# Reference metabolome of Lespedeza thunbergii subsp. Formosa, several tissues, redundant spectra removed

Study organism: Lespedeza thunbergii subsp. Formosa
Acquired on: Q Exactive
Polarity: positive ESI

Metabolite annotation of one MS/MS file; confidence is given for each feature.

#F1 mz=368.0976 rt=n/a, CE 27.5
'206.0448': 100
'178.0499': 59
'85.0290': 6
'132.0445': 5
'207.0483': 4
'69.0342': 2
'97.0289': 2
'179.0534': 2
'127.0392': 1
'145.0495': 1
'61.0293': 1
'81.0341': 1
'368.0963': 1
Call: Composition C16H18NO9+; not identified further. (p = 1.00).
Peak formulas, by exact mass: 85.0290 = C4H5O2+ | 132.0445 = C8H6NO+ | 178.0499 = C9H8NO3+ | 206.0448 = C10H8NO4+ | 368.0963 = C16H18NO9+ (precursor)

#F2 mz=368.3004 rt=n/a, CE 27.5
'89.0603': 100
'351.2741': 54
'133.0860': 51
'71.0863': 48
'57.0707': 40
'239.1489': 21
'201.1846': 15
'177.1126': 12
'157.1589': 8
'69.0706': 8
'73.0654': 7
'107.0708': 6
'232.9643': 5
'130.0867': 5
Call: C18H42NO6+; most likely C18H38O6 as [M+NH4]+. No structure assigned. Class: Organooxygen compounds. (p = 0.98).
Ranked candidates for C18H38O6 [M+NH4]+: 3,6,9,12,15-Pentaoxatricosan-1-ol, CCCCCCCCOCCOCCOCCOCCOCCO, p=29% | CCC(C)CCCCOCCOCCOCCOCCOCCO, p=11% | not listed, p=60%
Peak formulas, by exact mass: 57.0707 = C4H9+ | 69.0706 = C5H9+ | 71.0863 = C5H11+ | 73.0654 = C4H9O+ | 89.0603 = C4H9O2+ | 107.0708 = C4H11O3+ | 133.0860 = C6H13O3+ | 157.1589 = C10H21O+ | 177.1126 = C8H17O4+ | 201.1846 = C12H25O2+ | 239.1489 = C10H23O6+ | 351.2741 = C18H39O6+

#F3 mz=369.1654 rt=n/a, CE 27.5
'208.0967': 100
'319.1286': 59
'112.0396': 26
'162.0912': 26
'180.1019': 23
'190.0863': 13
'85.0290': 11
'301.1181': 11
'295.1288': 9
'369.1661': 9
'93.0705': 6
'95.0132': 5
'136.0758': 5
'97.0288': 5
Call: C17H25N2O7+; most likely C17H24N2O7 as [M+H]+. No structure assigned. (p = 0.84).
Peak formulas, by exact mass: 85.0290 = C4H5O2+ | 93.0705 = C7H9+ | 95.0132 = C5H3O2+ | 97.0288 = C5H5O2+ | 112.0396 = C5H6NO2+ | 136.0758 = C8H10NO+ | 162.0912 = C10H12NO+ | 180.1019 = C10H14NO2+ | 190.0863 = C11H12NO2+ | 208.0967 = C11H14NO3+ | 295.1288 = C14H19N2O5+ | 301.1181 = C16H17N2O4+ | 319.1286 = C16H19N2O5+ | 369.1661 = C17H25N2O7+ (precursor)

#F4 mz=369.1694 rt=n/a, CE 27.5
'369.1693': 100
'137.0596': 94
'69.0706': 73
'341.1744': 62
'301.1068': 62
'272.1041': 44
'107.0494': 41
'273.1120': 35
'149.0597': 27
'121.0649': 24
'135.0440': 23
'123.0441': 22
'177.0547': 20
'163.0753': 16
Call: C22H25O5+; most likely C22H24O5 as [M+H]+. No structure assigned. (p = 0.91).
Peak formulas, by exact mass: 69.0706 = C5H9+ | 107.0494 = C7H7O+ | 121.0649 = C8H9O+ | 123.0441 = C7H7O2+ | 135.0440 = C8H7O2+ | 137.0596 = C8H9O2+ | 149.0597 = C9H9O2+ | 163.0753 = C10H11O2+ | 177.0547 = C10H9O3+ | 272.1041 = C16H16O4+• | 273.1120 = C16H17O4+ | 301.1068 = C17H17O5+ | 341.1744 = C21H25O4+ | 369.1693 = C22H25O5+ (precursor)

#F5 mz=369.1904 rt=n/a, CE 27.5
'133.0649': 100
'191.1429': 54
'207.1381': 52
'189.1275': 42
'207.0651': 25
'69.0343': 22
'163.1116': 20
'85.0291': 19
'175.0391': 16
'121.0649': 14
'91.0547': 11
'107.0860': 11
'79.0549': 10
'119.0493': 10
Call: Composition C19H29O7+; not identified further. (p = 0.99).
Peak formulas, by exact mass: 69.0343 = C4H5O+ | 79.0549 = C6H7+ | 85.0291 = C4H5O2+ | 91.0547 = C7H7+ | 107.0860 = C8H11+ | 119.0493 = C8H7O+ | 121.0649 = C8H9O+ | 133.0649 = C9H9O+ | 163.1116 = C11H15O+ | 175.0391 = C10H7O3+ | 189.1275 = C13H17O+ | 191.1429 = C13H19O+ | 207.0651 = C11H11O4+ | 207.1381 = C13H19O2+

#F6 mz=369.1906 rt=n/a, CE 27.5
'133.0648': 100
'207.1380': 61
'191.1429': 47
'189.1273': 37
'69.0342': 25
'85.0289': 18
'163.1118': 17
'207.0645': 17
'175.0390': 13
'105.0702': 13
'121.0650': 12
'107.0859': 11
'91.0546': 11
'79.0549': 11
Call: Composition C19H29O7+; not identified further. (p = 0.99).
Peak formulas, by exact mass: 69.0342 = C4H5O+ | 79.0549 = C6H7+ | 85.0289 = C4H5O2+ | 91.0546 = C7H7+ | 105.0702 = C8H9+ | 107.0859 = C8H11+ | 121.0650 = C8H9O+ | 133.0648 = C9H9O+ | 163.1118 = C11H15O+ | 175.0390 = C10H7O3+ | 189.1273 = C13H17O+ | 191.1429 = C13H19O+ | 207.1380 = C13H19O2+

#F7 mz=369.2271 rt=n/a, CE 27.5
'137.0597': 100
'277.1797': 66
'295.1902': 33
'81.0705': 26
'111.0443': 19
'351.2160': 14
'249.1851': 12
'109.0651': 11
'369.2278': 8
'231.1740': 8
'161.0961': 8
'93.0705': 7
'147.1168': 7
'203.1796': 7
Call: Composition C20H33O6+; not identified further. (p = 0.92).
Peak formulas, by exact mass: 81.0705 = C6H9+ | 93.0705 = C7H9+ | 109.0651 = C7H9O+ | 111.0443 = C6H7O2+ | 137.0597 = C8H9O2+ | 147.1168 = C11H15+ | 161.0961 = C11H13O+ | 203.1796 = C15H23+ | 231.1740 = C16H23O+ | 249.1851 = C16H25O2+ | 277.1797 = C17H25O3+ | 295.1902 = C17H27O4+ | 351.2160 = C20H31O5+ | 369.2278 = C20H33O6+ (precursor)

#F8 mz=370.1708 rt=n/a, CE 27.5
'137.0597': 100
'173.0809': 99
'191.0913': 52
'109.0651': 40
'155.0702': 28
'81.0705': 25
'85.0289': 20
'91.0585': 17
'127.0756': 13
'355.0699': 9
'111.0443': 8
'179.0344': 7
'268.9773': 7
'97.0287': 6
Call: C14H28NO10+; most likely C14H24O10 as [M+NH4]+. No structure assigned. (p = 0.96).
Peak formulas, by exact mass: 81.0705 = C6H9+ | 85.0289 = C4H5O2+ | 97.0287 = C5H5O2+ | 109.0651 = C7H9O+ | 111.0443 = C6H7O2+ | 127.0756 = C7H11O2+ | 137.0597 = C8H9O2+ | 155.0702 = C8H11O3+ | 173.0809 = C8H13O4+ | 179.0344 = C9H7O4+ | 191.0913 = C8H15O5+

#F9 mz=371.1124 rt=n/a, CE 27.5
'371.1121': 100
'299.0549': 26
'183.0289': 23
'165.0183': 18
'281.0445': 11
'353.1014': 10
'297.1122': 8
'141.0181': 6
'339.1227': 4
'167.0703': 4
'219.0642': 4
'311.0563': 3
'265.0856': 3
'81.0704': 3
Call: Composition C20H19O7+; not identified further. (p = 1.00).
Peak formulas, by exact mass: 81.0704 = C6H9+ | 141.0181 = C6H5O4+ | 165.0183 = C8H5O4+ | 167.0703 = C9H11O3+ | 183.0289 = C8H7O5+ | 265.0856 = C17H13O3+ | 281.0445 = C16H9O5+ | 297.1122 = C18H17O4+ | 299.0549 = C16H11O6+ | 311.0563 = C17H11O6+ | 353.1014 = C20H17O6+ | 371.1121 = C20H19O7+ (precursor)

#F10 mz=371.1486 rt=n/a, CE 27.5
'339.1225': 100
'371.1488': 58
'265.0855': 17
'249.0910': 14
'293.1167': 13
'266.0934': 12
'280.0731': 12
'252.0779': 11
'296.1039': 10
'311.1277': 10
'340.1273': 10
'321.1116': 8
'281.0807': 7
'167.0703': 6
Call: Composition C21H23O6+; not identified further. (p = 0.94).
Peak formulas, by exact mass: 167.0703 = C9H11O3+ | 249.0910 = C17H13O2+ | 252.0779 = C16H12O3+• | 265.0855 = C17H13O3+ | 266.0934 = C17H14O3+• | 280.0731 = C17H12O4+• | 281.0807 = C17H13O4+ | 293.1167 = C19H17O3+ | 296.1039 = C18H16O4+• | 311.1277 = C19H19O4+ | 321.1116 = C20H17O4+ | 339.1225 = C20H19O5+ | 371.1488 = C21H23O6+ (precursor)

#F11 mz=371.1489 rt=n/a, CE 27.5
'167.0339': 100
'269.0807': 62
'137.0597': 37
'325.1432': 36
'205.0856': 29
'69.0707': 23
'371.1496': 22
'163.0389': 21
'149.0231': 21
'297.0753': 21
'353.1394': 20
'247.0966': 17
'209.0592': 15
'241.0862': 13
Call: Composition C21H23O6+; not identified further. Class: Flavonoids. (p = 0.99).
Peak formulas, by exact mass: 69.0707 = C5H9+ | 137.0597 = C8H9O2+ | 149.0231 = C8H5O3+ | 163.0389 = C9H7O3+ | 167.0339 = C8H7O4+ | 205.0856 = C12H13O3+ | 209.0592 = C14H9O2+ | 241.0862 = C15H13O3+ | 247.0966 = C14H15O4+ | 269.0807 = C16H13O4+ | 297.0753 = C17H13O5+ | 325.1432 = C20H21O4+ | 353.1394 = C21H21O5+ | 371.1496 = C21H23O6+ (precursor)

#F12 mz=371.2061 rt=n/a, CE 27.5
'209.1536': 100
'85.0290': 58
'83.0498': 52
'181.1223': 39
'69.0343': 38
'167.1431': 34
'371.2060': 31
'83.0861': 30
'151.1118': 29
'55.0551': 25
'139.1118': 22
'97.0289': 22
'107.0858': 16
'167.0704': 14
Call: Composition C19H31O7+; not identified further. (p = 0.99).
Peak formulas, by exact mass: 55.0551 = C4H7+ | 69.0343 = C4H5O+ | 83.0498 = C5H7O+ | 83.0861 = C6H11+ | 85.0290 = C4H5O2+ | 97.0289 = C5H5O2+ | 107.0858 = C8H11+ | 139.1118 = C9H15O+ | 151.1118 = C10H15O+ | 167.0704 = C9H11O3+ | 167.1431 = C11H19O+ | 181.1223 = C11H17O2+ | 209.1536 = C13H21O2+ | 371.2060 = C19H31O7+ (precursor)

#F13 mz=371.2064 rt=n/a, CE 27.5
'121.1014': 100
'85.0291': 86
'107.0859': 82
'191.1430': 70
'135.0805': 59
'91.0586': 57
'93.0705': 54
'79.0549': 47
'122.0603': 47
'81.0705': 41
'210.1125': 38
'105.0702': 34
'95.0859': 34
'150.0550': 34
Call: Composition C19H31O7+; not identified further. (p = 1.00).
Peak formulas, by exact mass: 79.0549 = C6H7+ | 81.0705 = C6H9+ | 85.0291 = C4H5O2+ | 93.0705 = C7H9+ | 95.0859 = C7H11+ | 105.0702 = C8H9+ | 107.0859 = C8H11+ | 121.1014 = C9H13+ | 135.0805 = C9H11O+ | 191.1430 = C13H19O+

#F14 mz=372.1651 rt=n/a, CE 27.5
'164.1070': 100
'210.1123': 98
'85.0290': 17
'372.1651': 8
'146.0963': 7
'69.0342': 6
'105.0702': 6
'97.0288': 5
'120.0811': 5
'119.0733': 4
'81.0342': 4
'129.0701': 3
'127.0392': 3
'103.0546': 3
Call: C17H26NO8+; most likely C17H25NO8 as [M+H]+. No structure assigned. Class: Carboxylic acids and derivatives. (p = 0.99).
Ranked candidates for C17H25NO8 [M+H]+: O=C(O)C(Cc1ccccc1)NCCOC1OC(CO)C(O)C(O)C1O (in silico), p=21% | not listed, p=79%
Peak formulas, by exact mass: 69.0342 = C4H5O+ | 85.0290 = C4H5O2+ | 97.0288 = C5H5O2+ | 105.0702 = C8H9+ | 120.0811 = C8H10N+ | 146.0963 = C10H12N+ | 164.1070 = C10H14NO+ | 210.1123 = C11H16NO3+ | 372.1651 = C17H26NO8+ (precursor)

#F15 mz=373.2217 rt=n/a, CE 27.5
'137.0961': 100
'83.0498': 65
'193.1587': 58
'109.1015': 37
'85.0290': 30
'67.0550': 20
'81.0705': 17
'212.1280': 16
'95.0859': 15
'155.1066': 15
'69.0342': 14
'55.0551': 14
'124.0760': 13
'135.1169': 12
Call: C19H33O7+; most likely C19H32O7 as [M+H]+. No structure assigned. Class: Fatty Acyls. (p = 0.82).
Peak formulas, by exact mass: 55.0551 = C4H7+ | 67.0550 = C5H7+ | 69.0342 = C4H5O+ | 81.0705 = C6H9+ | 83.0498 = C5H7O+ | 85.0290 = C4H5O2+ | 95.0859 = C7H11+ | 109.1015 = C8H13+ | 135.1169 = C10H15+ | 137.0961 = C9H13O+ | 155.1066 = C9H15O2+ | 193.1587 = C13H21O+

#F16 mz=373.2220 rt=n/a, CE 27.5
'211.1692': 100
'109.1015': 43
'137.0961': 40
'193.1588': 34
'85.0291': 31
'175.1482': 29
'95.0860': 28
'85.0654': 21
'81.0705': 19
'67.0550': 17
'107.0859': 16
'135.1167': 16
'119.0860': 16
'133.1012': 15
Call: C19H33O7+; most likely C19H32O7 as [M+H]+. No structure assigned. Class: Fatty Acyls. (p = 0.98).
Peak formulas, by exact mass: 67.0550 = C5H7+ | 81.0705 = C6H9+ | 85.0291 = C4H5O2+ | 85.0654 = C5H9O+ | 95.0860 = C7H11+ | 107.0859 = C8H11+ | 109.1015 = C8H13+ | 119.0860 = C9H11+ | 133.1012 = C10H13+ | 135.1167 = C10H15+ | 137.0961 = C9H13O+ | 175.1482 = C13H19+ | 193.1588 = C13H21O+ | 211.1692 = C13H23O2+

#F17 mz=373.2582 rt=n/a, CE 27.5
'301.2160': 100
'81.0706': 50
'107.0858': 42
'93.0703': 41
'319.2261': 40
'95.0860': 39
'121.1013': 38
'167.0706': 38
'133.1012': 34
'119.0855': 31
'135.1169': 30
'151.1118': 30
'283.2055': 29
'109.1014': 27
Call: C20H37O6+; most likely C20H36O6 as [M+H]+. No structure assigned. (p = 0.93).
Peak formulas, by exact mass: 81.0706 = C6H9+ | 93.0703 = C7H9+ | 95.0860 = C7H11+ | 107.0858 = C8H11+ | 109.1014 = C8H13+ | 119.0855 = C9H11+ | 121.1013 = C9H13+ | 133.1012 = C10H13+ | 135.1169 = C10H15+ | 151.1118 = C10H15O+ | 167.0706 = C9H11O3+ | 283.2055 = C20H27O+ | 301.2160 = C20H29O2+ | 319.2261 = C20H31O3+

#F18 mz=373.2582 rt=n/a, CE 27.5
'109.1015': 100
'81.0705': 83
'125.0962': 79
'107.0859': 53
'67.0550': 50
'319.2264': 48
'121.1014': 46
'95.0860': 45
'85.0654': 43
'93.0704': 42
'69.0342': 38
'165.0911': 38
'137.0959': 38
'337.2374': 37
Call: C20H37O6+; most likely C20H36O6 as [M+H]+. No structure assigned. (p = 0.82).
Peak formulas, by exact mass: 67.0550 = C5H7+ | 69.0342 = C4H5O+ | 81.0705 = C6H9+ | 85.0654 = C5H9O+ | 93.0704 = C7H9+ | 95.0860 = C7H11+ | 107.0859 = C8H11+ | 109.1015 = C8H13+ | 121.1014 = C9H13+ | 125.0962 = C8H13O+ | 137.0959 = C9H13O+ | 165.0911 = C10H13O2+ | 319.2264 = C20H31O3+ | 337.2374 = C20H33O4+

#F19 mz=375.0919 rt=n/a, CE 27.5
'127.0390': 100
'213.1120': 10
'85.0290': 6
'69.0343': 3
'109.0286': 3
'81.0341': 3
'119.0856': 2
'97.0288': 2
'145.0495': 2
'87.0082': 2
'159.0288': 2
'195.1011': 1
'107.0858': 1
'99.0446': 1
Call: Composition C15H19O11+; not identified further. (p = 1.00).
Peak formulas, by exact mass: 85.0290 = C4H5O2+ | 127.0390 = C6H7O3+ | 213.1120 = C11H17O4+

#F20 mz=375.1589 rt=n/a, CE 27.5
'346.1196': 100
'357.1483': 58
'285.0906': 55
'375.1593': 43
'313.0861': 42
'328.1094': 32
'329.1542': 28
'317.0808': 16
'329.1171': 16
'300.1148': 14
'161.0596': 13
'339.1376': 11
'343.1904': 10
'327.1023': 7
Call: Ion formula probably C24H23O4+. (p = 0.80).
Peak formulas, by exact mass: 161.0596 = C10H9O2+ | 285.0906 = C20H13O2+ | 300.1148 = C21H16O2+• | 313.0861 = C21H13O3+ | 317.0808 = C20H13O4+ | 327.1023 = C22H15O3+ | 328.1094 = C22H16O3+• | 329.1171 = C22H17O3+ | 329.1542 = C23H21O2+ | 339.1376 = C24H19O2+ | 346.1196 = C22H18O4+• | 357.1483 = C24H21O3+ | 375.1593 = C24H23O4+ (precursor)

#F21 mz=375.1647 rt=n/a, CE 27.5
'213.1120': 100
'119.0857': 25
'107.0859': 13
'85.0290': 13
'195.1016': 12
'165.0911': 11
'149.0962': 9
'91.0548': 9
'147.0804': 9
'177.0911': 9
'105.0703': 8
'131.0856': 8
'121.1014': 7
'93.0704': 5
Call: C17H27O9+; most likely C17H26O9 as [M+H]+. No structure assigned. (p = 0.97).
Peak formulas, by exact mass: 85.0290 = C4H5O2+ | 91.0548 = C7H7+ | 93.0704 = C7H9+ | 105.0703 = C8H9+ | 107.0859 = C8H11+ | 119.0857 = C9H11+ | 121.1014 = C9H13+ | 131.0856 = C10H11+ | 147.0804 = C10H11O+ | 149.0962 = C10H13O+ | 165.0911 = C10H13O2+ | 177.0911 = C11H13O2+ | 195.1016 = C11H15O3+ | 213.1120 = C11H17O4+

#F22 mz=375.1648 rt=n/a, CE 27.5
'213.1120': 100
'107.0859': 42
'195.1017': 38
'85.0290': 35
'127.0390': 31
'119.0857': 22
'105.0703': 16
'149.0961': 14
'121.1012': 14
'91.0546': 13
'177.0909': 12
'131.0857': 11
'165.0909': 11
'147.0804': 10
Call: C17H27O9+; most likely C17H26O9 as [M+H]+. No structure assigned. (p = 0.96).
Peak formulas, by exact mass: 85.0290 = C4H5O2+ | 91.0546 = C7H7+ | 105.0703 = C8H9+ | 107.0859 = C8H11+ | 119.0857 = C9H11+ | 121.1012 = C9H13+ | 127.0390 = C6H7O3+ | 131.0857 = C10H11+ | 147.0804 = C10H11O+ | 149.0961 = C10H13O+ | 165.0909 = C10H13O2+ | 177.0909 = C11H13O2+ | 195.1017 = C11H15O3+ | 213.1120 = C11H17O4+

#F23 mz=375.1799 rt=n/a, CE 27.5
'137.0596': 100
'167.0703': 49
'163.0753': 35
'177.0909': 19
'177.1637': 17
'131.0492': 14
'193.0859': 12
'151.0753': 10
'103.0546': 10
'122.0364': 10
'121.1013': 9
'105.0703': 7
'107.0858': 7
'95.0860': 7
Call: Composition C21H27O6+; not identified further. (p = 1.00).
Peak formulas, by exact mass: 95.0860 = C7H11+ | 103.0546 = C8H7+ | 105.0703 = C8H9+ | 107.0858 = C8H11+ | 121.1013 = C9H13+ | 131.0492 = C9H7O+ | 137.0596 = C8H9O2+ | 151.0753 = C9H11O2+ | 163.0753 = C10H11O2+ | 167.0703 = C9H11O3+ | 177.0909 = C11H13O2+ | 177.1637 = C13H21+ | 193.0859 = C11H13O3+

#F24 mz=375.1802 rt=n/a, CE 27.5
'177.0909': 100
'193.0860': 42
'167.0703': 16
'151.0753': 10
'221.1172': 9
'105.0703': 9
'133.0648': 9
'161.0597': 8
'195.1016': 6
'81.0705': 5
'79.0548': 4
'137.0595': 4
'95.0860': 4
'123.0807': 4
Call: Composition C21H27O6+; not identified further. (p = 0.97).
Peak formulas, by exact mass: 81.0705 = C6H9+ | 105.0703 = C8H9+ | 133.0648 = C9H9O+ | 151.0753 = C9H11O2+ | 161.0597 = C10H9O2+ | 167.0703 = C9H11O3+ | 177.0909 = C11H13O2+ | 193.0860 = C11H13O3+ | 195.1016 = C11H15O3+ | 221.1172 = C13H17O3+

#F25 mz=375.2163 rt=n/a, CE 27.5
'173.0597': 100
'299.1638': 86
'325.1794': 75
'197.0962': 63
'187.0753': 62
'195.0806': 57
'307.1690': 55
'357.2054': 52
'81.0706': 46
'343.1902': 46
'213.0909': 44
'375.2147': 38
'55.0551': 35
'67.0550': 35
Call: Composition C22H31O5+; not identified further. (p = 0.98).
Peak formulas, by exact mass: 55.0551 = C4H7+ | 67.0550 = C5H7+ | 81.0706 = C6H9+ | 173.0597 = C11H9O2+ | 187.0753 = C12H11O2+ | 195.0806 = C14H11O+ | 197.0962 = C14H13O+ | 213.0909 = C14H13O2+ | 299.1638 = C19H23O3+ | 307.1690 = C21H23O2+ | 325.1794 = C21H25O3+ | 343.1902 = C21H27O4+ | 357.2054 = C22H29O4+ | 375.2147 = C22H31O5+ (precursor)

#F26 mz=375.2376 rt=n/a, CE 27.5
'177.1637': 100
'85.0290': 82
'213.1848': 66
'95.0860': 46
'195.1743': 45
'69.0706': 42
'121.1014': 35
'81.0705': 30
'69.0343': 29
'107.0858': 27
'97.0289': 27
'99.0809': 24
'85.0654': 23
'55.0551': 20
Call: Composition C19H35O7+; not identified further. (p = 1.00).
Peak formulas, by exact mass: 55.0551 = C4H7+ | 69.0343 = C4H5O+ | 69.0706 = C5H9+ | 81.0705 = C6H9+ | 85.0290 = C4H5O2+ | 85.0654 = C5H9O+ | 95.0860 = C7H11+ | 97.0289 = C5H5O2+ | 99.0809 = C6H11O+ | 107.0858 = C8H11+ | 121.1014 = C9H13+ | 177.1637 = C13H21+ | 195.1743 = C13H23O+ | 213.1848 = C13H25O2+

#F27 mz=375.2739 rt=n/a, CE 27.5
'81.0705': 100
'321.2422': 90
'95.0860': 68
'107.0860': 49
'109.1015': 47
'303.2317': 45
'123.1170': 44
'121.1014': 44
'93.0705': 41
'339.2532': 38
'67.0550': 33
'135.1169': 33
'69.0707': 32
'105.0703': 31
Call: C20H39O6+; most likely C20H38O6 as [M+H]+. No structure assigned. (p = 0.83).
Peak formulas, by exact mass: 67.0550 = C5H7+ | 69.0707 = C5H9+ | 81.0705 = C6H9+ | 93.0705 = C7H9+ | 95.0860 = C7H11+ | 105.0703 = C8H9+ | 107.0860 = C8H11+ | 109.1015 = C8H13+ | 121.1014 = C9H13+ | 123.1170 = C9H15+ | 135.1169 = C10H15+ | 303.2317 = C20H31O2+ | 321.2422 = C20H33O3+ | 339.2532 = C20H35O4+

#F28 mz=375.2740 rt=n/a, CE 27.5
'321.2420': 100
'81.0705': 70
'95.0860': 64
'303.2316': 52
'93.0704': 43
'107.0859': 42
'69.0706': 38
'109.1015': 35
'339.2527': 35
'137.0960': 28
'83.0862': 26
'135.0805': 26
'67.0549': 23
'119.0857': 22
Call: C20H39O6+; most likely C20H38O6 as [M+H]+. No structure assigned. (p = 0.81).
Peak formulas, by exact mass: 67.0549 = C5H7+ | 69.0706 = C5H9+ | 81.0705 = C6H9+ | 83.0862 = C6H11+ | 93.0704 = C7H9+ | 95.0860 = C7H11+ | 107.0859 = C8H11+ | 109.1015 = C8H13+ | 119.0857 = C9H11+ | 135.0805 = C9H11O+ | 137.0960 = C9H13O+ | 303.2316 = C20H31O2+ | 321.2420 = C20H33O3+ | 339.2527 = C20H35O4+

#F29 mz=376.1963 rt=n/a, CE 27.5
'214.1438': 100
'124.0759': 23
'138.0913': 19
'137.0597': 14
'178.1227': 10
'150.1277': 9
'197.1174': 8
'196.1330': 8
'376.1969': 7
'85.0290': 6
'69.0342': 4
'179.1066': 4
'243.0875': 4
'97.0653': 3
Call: C17H30NO8+; most likely C17H29NO8 as [M+H]+. No structure assigned. (p = 0.95).
Peak formulas, by exact mass: 69.0342 = C4H5O+ | 85.0290 = C4H5O2+ | 124.0759 = C7H10NO+ | 137.0597 = C8H9O2+ | 138.0913 = C8H12NO+ | 150.1277 = C10H16N+ | 178.1227 = C11H16NO+ | 179.1066 = C11H15O2+ | 196.1330 = C11H18NO2+ | 197.1174 = C11H17O3+ | 214.1438 = C11H20NO3+ | 376.1969 = C17H30NO8+ (precursor)

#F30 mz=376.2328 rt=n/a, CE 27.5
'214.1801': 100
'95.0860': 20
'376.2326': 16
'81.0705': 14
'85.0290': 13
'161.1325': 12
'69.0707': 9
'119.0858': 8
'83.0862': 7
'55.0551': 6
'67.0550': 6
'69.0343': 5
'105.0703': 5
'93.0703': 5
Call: C18H34NO7+; most likely C18H33NO7 as [M+H]+. No structure assigned. (p = 0.76).
Peak formulas, by exact mass: 55.0551 = C4H7+ | 67.0550 = C5H7+ | 69.0343 = C4H5O+ | 69.0707 = C5H9+ | 81.0705 = C6H9+ | 83.0862 = C6H11+ | 85.0290 = C4H5O2+ | 93.0703 = C7H9+ | 95.0860 = C7H11+ | 105.0703 = C8H9+ | 119.0858 = C9H11+ | 161.1325 = C12H17+ | 214.1801 = C12H24NO2+ | 376.2326 = C18H34NO7+ (precursor)

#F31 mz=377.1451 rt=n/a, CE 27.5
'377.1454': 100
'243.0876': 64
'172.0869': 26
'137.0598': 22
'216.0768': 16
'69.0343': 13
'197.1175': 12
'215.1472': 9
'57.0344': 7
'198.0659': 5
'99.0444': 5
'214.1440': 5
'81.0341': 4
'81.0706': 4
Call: Formula C17H20N4O6, ion [M+H]+. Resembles Riboflavin (c1(=O)[nH]c(=O)nc2n(CC(O)C(O)C(O)CO)c3cc(C)c(C)cc3nc1-2) but not peak for peak; possibly an isomer.
Peak formulas, by exact mass: 57.0344 = C3H5O+ | 69.0343 = C4H5O+ | 81.0341 = C5H5O+ | 99.0444 = C5H7O2+ | 172.0869 = C10H10N3+ | 198.0659 = C11H8N3O+ | 216.0768 = C11H10N3O2+ | 377.1454 = C17H21N4O6+ (precursor)

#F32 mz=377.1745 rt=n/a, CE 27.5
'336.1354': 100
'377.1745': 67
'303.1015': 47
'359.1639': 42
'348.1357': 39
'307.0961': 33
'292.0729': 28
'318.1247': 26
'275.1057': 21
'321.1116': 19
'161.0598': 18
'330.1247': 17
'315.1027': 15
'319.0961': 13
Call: Composition C24H25O4+; not identified further. (p = 0.96).
Peak formulas, by exact mass: 161.0598 = C10H9O2+ | 292.0729 = C18H12O4+• | 303.1015 = C20H15O3+ | 307.0961 = C19H15O4+ | 315.1027 = C21H15O3+ | 318.1247 = C21H18O3+• | 319.0961 = C20H15O4+ | 321.1116 = C20H17O4+ | 330.1247 = C22H18O3+• | 336.1354 = C21H20O4+• | 348.1357 = C22H20O4+• | 359.1639 = C24H23O3+ | 377.1745 = C24H25O4+ (precursor)

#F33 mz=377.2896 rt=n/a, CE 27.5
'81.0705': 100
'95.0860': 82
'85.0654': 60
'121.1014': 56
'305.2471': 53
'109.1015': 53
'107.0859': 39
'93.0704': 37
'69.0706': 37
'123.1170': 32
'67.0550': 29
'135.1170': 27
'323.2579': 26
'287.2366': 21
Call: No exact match. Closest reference: 13,14-dihydro Prostaglandin F1-alpha, CCCCCC(O)CCC1C(O)CC(O)C1CCCCCCC(=O)O ([M+H]+ 359.2792), shifted by +18.0106 (+H2O). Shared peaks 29, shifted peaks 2. Ion formula C20H41O6+. The link is tentative.
Peak formulas, by exact mass: 67.0550 = C5H7+ | 69.0706 = C5H9+ | 81.0705 = C6H9+ | 85.0654 = C5H9O+ | 93.0704 = C7H9+ | 95.0860 = C7H11+ | 107.0859 = C8H11+ | 109.1015 = C8H13+ | 121.1014 = C9H13+ | 123.1170 = C9H15+ | 135.1170 = C10H15+ | 287.2366 = C20H31O+ | 305.2471 = C20H33O2+ | 323.2579 = C20H35O3+
